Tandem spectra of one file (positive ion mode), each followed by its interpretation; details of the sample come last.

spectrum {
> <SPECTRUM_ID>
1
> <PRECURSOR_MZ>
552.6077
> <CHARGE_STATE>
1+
282.3155[3.4] [C19H40N+]
296.3312[42.7] [C20H42N+]
300.3260[5.3] [C19H42NO+]
338.3781[5.6] [C23H48N+]
356.3889[59.5] [C23H50NO+ loss of C14H28]
534.5972[11.2] [C37H76N+ loss of H2O]
552.6078[100.0] [precursor]
}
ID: Ion formula C37H78NO+; adduct and structure open. (p = 1.00). Elutes at 73.0 min.

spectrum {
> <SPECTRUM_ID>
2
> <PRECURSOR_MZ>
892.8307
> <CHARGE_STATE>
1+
95.0852[23.4] [C7H11+]
97.1009[14.7] [C7H13+]
107.0854[2.0]
109.1010[18.9] [C8H13+]
111.1168[5.9] [C8H15+]
121.1012[6.0] [C9H13+]
123.1168[12.1] [C9H15+]
125.1325[2.8]
135.1171[6.9] [C10H15+]
137.1324[6.2] [C10H17+]
149.1322[4.1] [C11H17+]
151.1480[3.9]
184.0732[19.7]
239.2373[6.8] [C16H31O+]
247.2425[2.5]
251.2370[3.4]
253.2524[2.9]
265.2524[6.5] [C18H33O+]
267.2672[6.7] [C18H35O+]
279.2686[4.6] [C19H35O+]
313.2734[2.4]
341.3053[4.9] [C21H41O3+]
551.4964[2.5]
563.5046[6.2] [C36H67O4+]
565.5142[5.1]
577.5178[11.9] [C37H69O4+]
579.5336[33.3] [C37H71O4+]
591.5344[100.0] [C38H71O4+]
593.5495[39.7] [C38H73O4+]
605.5501[35.7] [C39H73O4+]
607.5647[22.2] [C39H75O4+]
619.5657[46.0] [C40H75O4+]
621.5809[6.2] [C40H77O4+]
633.5814[3.2]
647.5870[2.1]
}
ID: Level 3: TG 53:1 | C56H106O6 | [M+NH4]+. Sum composition; the individual chains are not resolved. Elutes at 72.3 min.

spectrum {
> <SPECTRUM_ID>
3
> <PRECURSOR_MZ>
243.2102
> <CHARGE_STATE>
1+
91.0539[0.6] [C7H7+ loss of C11H20]
93.0697[0.9] [C7H9+ loss of C11H18]
95.0852[3.6] [C7H11+ loss of C11H16]
105.0698[1.2] [C8H9+ loss of C10H18]
107.0853[2.1] [C8H11+ loss of C10H16]
109.1011[3.7] [C8H13+ loss of C10H14]
119.0853[1.1] [C9H11+ loss of C9H16]
121.1011[3.4] [C9H13+ loss of C9H14]
123.1169[0.5] [C9H15+ loss of C9H12]
131.0852[0.5] [C10H11+ loss of C8H16]
133.1011[5.5] [C10H13+ loss of C8H14]
135.1169[8.5] [C10H15+ loss of C8H12]
139.9683[0.8]
141.9654[2.4]
145.1008[1.0] [C11H13+ loss of C7H14]
147.1169[12.0] [C11H15+ loss of C7H12]
149.1324[4.6] [C11H17+ loss of C7H10]
159.1168[1.6] [C12H15+ loss of C6H12]
161.1324[10.8] [C12H17+ loss of C6H10]
163.1482[0.9] [C12H19+ loss of C6H8]
165.9656[1.6]
173.1325[2.7] [C13H17+ loss of C5H10]
175.1481[0.7] [C13H19+ loss of C5H8]
182.9742[1.3]
182.9925[0.6]
183.9759[4.0]
187.1481[5.5] [C14H19+ loss of C4H8]
201.1642[1.4] [C15H21+ loss of C3H6]
215.1796[1.5] [C16H23+ loss of C2H4]
243.2106[100.0] [precursor]
}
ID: Ion formula C18H27+; adduct and structure open. (p = 1.00). Elutes at 73.3 min.

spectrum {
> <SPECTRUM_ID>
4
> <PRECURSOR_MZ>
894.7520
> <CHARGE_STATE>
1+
91.0539[8.6] [C7H7+]
93.0696[7.4] [C7H9+]
95.0853[16.9] [C7H11+]
97.1009[5.3] [C7H13+]
105.0696[6.9] [C8H9+]
107.0854[6.5] [C8H11+]
109.1010[12.0] [C8H13+]
117.0697[6.0] [C9H9+]
119.0855[8.0] [C9H11+]
121.1011[14.8] [C9H13+]
123.1168[7.8] [C9H15+]
129.0699[4.6] [C10H9+]
131.0855[9.9] [C10H11+]
133.1011[6.8] [C10H13+]
135.1169[12.0] [C10H15+]
137.1326[4.7] [C10H17+]
145.1011[6.7] [C11H13+]
147.1165[4.1] [C11H15+]
149.1325[6.1] [C11H17+]
157.1011[4.5] [C12H13+]
159.1168[4.9] [C12H15+]
171.1168[5.4] [C13H15+]
173.1328[4.0] [C13H17+]
184.0733[100.0]
201.1638[5.0] [C15H21+]
219.2108[7.0] [C16H27+]
237.2214[7.0] [C16H29O+]
239.2368[7.0] [C16H31O+]
293.2267[5.1] [C22H29+]
311.2363[5.4] [C22H31O+]
311.2552[4.0]
313.2740[12.0] [C19H37O3+]
549.4872[80.3] [C35H65O4+]
595.4720[4.2] [C39H63O4+]
621.4874[18.1] [C41H65O4+]
623.5036[22.8] [C41H67O4+]
}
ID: Level 3: TG 54:7 | C57H96O6 | [M+NH4]+. Elutes at 69.3 min.

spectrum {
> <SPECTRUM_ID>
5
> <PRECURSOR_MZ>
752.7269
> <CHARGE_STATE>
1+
231.0979[2.6]
243.2311[3.0]
311.2944[2.8]
313.3582[2.7]
328.7823[4.7]
340.1746[4.0]
361.3114[48.9] [C24H41O2+]
364.3275[41.0]
369.4340[55.8]
370.2870[4.5]
389.2990[4.0]
390.3489[6.1]
392.3643[100.0]
466.2736[3.7]
481.5430[4.4]
495.5402[6.2]
521.5412[2.9]
540.4935[2.2]
549.5952[5.2] [C38H77O+]
560.5602[2.3]
597.8187[4.6]
611.8535[2.9]
628.8815[3.1]
629.9857[2.7]
631.6939[2.4]
641.5193[7.0]
660.4080[3.4]
673.5415[3.3]
679.6138[3.6]
694.5651[8.8]
696.6049[3.0]
698.8636[4.1]
706.8573[3.0]
717.7343[2.8]
734.7163[37.1] [C51H92NO+ loss of H2O]
735.7313[17.4]
}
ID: Ion formula C51H94NO2+; adduct and structure open. (p = 0.96). Elutes at 75.6 min.

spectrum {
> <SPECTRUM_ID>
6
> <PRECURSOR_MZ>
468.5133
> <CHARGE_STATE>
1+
272.2950[17.6] [C17H38NO+ loss of C14H28]
282.3154[4.1] [C19H40N+ loss of C12H26O]
338.3781[72.7] [C23H48N+ loss of C8H18O]
339.3858[4.7]
340.3938[33.2] [C23H50N+ loss of C8H16O]
356.3889[100.0] [C23H50NO+ loss of C8H16]
424.4875[4.4] [C29H62N+ loss of C2H4O]
468.5135[75.1] [precursor]
}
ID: C31H66NO+; most likely C31H66NO as [M]+. No structure assigned. (p = 0.84). Elutes at 70.0 min.

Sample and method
Species: Homo sapiens
Instrument: LTQ Orbitrap Velos
Method: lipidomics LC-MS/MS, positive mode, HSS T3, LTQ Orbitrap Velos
Time: 48 h
Treatment: icMERS-CoV infection
Material: primary lung fibroblasts
Dataset: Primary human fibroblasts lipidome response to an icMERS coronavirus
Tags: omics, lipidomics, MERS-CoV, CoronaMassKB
